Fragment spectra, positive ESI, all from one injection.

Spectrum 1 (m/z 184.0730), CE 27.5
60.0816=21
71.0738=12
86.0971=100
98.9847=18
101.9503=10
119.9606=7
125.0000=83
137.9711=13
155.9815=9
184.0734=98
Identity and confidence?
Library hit: Phosphocholine; C5H15NO4P; [M]+; C[N+](C)(C)CCOP(=O)(O)O. (Organic nitrogen compounds > Organonitrogen compounds). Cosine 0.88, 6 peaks.

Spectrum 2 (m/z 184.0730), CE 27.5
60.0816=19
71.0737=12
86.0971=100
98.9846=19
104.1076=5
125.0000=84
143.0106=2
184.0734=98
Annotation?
Putatively Phosphocholine (C5H15NO4P, [M]+): OP(=O)(O)OCC[N+](C)(C)C. (Organonitrogen compounds). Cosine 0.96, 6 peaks.

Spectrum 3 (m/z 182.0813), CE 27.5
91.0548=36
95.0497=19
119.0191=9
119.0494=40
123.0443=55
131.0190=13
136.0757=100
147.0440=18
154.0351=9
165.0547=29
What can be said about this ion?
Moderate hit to Tyrosine, C(=O)(O)C(N)Cc1ccc(O)cc1; C9H11NO3 as [M+H]+. The formula is firmer than the structure. Compound class: Organic acids and derivatives > Carboxylic acids and derivatives.

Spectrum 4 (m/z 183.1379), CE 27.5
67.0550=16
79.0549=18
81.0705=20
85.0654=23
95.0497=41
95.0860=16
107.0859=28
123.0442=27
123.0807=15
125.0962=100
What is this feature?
Ion formula C11H19O2+; adduct and structure open.

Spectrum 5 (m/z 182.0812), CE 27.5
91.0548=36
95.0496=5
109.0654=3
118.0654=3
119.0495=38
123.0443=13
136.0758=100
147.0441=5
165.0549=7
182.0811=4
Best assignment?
Level 2: Tyrosine | C9H11NO3 | [M+H]+ | NC(Cc1ccc(O)cc1)C(=O)O Alternative with the same formula: 3-Hydroxyphenylalanine (NC(Cc1cccc(O)c1)C(=O)O). Belongs to Organic acids and derivatives / Carboxylic acids and derivatives. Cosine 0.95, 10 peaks.

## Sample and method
Organism listed for the study: Taraxacum mongolicum
Instrument: Q Exactive
Project: Reference metabolome of Taraxacum mongolicum, several tissues, redundant spectra removed
